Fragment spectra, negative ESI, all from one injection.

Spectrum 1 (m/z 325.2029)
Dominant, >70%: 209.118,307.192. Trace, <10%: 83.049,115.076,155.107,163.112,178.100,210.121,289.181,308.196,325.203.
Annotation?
Ion C18H29O5-, likely [M-H]- of C18H30O5; structure open. Class: Fatty Acyls. Collision energy 27.5.

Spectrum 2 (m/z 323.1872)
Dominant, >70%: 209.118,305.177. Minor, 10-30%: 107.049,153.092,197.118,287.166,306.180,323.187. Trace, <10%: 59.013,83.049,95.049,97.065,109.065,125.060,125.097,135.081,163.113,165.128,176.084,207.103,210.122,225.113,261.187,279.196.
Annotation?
Composition C18H27O5-; not identified further. Collision energy 27.5.

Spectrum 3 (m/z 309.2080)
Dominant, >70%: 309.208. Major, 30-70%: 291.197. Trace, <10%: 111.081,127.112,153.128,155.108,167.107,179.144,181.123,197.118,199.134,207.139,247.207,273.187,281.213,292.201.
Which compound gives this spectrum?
Composition C18H29O4-; not identified further. Class: Fatty Acyls. Collision energy 27.5.

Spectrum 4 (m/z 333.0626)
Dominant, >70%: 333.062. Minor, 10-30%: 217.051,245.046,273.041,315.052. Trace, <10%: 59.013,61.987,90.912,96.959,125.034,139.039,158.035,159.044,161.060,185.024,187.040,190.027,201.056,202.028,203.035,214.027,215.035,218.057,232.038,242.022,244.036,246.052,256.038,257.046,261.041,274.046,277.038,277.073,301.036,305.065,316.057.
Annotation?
Composition C16H13O8-; not identified further. Collision energy 27.5.

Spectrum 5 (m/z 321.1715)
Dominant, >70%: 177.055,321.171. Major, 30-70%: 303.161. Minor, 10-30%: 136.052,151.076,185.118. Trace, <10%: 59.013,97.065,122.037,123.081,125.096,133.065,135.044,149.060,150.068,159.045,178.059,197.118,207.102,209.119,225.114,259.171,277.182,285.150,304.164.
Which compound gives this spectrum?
Ion C18H25O5-, likely [M-H]- of C18H26O5; structure open. Collision energy 27.5.

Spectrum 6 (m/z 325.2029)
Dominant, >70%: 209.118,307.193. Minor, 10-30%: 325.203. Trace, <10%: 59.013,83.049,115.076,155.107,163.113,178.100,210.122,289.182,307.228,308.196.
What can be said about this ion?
Ion C18H29O5-, likely [M-H]- of C18H30O5; structure open. Class: Fatty Acyls. Collision energy 27.5.

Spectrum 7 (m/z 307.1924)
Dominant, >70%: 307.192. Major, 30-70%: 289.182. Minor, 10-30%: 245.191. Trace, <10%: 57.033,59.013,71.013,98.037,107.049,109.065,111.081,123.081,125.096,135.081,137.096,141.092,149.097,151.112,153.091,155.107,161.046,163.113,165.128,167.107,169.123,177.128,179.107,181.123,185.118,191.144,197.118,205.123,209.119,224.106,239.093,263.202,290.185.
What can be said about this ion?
Composition C18H27O4-; not identified further. Collision energy 27.5.

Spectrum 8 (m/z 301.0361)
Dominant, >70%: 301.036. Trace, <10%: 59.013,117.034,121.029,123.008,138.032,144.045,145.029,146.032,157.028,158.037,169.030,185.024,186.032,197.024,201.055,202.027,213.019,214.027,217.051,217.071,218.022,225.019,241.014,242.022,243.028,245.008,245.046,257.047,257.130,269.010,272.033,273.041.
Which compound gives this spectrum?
Composition C15H9O7-; not identified further. Collision energy 27.5.

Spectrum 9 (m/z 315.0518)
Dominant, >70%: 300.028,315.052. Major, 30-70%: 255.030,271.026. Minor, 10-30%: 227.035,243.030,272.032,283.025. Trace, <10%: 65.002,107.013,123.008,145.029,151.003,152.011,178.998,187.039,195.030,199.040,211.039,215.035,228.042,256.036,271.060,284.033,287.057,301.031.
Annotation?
Tentative: 3-O-methylquercetin (C16H12O7, [M-H]-), COc1c(-c2ccc(O)c(O)c2)oc2cc(O)cc(O)c2c1=O, or a close isomer. (Phenylpropanoids and polyketides / Flavonoids). Collision energy 27.5.

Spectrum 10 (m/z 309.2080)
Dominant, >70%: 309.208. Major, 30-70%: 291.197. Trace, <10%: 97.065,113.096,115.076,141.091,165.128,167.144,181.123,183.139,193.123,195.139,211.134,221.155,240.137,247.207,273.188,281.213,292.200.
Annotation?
Composition C18H29O4-; not identified further. Class: Fatty Acyls. Collision energy 27.5.

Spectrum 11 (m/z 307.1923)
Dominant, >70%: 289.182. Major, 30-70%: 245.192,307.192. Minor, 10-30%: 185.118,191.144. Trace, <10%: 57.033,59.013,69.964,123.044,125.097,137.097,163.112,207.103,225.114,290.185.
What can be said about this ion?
Composition C18H27O4-; not identified further. Collision energy 27.5.

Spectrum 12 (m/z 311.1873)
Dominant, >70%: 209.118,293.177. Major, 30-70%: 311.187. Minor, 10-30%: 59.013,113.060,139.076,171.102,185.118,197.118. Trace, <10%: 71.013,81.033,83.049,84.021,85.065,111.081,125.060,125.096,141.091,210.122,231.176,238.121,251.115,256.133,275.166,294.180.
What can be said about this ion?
Composition C17H27O5-; not identified further. Collision energy 27.5.

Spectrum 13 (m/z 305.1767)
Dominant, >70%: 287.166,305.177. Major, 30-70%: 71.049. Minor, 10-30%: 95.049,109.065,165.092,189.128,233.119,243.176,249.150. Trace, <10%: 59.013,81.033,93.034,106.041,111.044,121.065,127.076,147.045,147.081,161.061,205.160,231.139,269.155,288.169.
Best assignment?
Composition C18H25O4-; not identified further. Collision energy 27.5.

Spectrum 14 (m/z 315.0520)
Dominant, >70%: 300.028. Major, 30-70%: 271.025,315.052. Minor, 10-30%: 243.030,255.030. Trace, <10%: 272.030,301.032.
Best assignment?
Level 2: 3-O-methylquercetin | C16H12O7 | [M-H]- | COc1c(-c2ccc(O)c(O)c2)oc2cc(O)cc(O)c2c1=O Regioisomers cannot be ruled out by MS2. Class: Flavonoids. Collision energy 27.5.

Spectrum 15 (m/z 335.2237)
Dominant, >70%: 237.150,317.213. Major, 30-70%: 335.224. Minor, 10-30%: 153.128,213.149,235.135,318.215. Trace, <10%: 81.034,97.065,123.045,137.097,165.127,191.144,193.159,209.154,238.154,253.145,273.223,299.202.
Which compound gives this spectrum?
Ion C20H31O4-, likely [M-H]- of C20H32O4; structure open. Collision energy 27.5.
Ranked candidates for C20H32O4 [M-H]-: PGB1, CCCCCC(O)C=CC1=C(CCCCCCC(=O)O)C(=O)CC1: 0.09; not listed: 0.91

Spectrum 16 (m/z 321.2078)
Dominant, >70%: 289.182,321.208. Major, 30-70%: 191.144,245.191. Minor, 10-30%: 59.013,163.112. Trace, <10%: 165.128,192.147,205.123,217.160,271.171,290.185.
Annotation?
Ion C19H29O4-, likely [M-H]- of C19H30O4; structure open. Class: Fatty Acyls. Collision energy 27.5.

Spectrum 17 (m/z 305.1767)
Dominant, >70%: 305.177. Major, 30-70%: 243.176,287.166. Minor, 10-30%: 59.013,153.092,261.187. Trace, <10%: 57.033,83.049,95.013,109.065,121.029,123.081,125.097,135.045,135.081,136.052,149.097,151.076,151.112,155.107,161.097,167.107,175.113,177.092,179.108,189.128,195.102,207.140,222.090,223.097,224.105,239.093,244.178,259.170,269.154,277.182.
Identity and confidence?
Composition C18H25O4-; not identified further. Collision energy 27.5.

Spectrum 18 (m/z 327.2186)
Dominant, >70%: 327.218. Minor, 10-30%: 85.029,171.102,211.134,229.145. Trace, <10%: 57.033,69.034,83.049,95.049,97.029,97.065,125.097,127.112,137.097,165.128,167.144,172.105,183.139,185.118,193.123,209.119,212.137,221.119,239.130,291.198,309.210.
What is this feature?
Lipid FA 18:2;O3 (C18H32O5, [M-H]-), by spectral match. The places of the oxygens and of any double bond are not determined. Collision energy 27.5.

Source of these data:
Organism listed for the study: Macadamia ternifolia
MS platform: Q Exactive
Dataset: Reference metabolome of Macadamia ternifolia, several tissues, redundant spectra removed
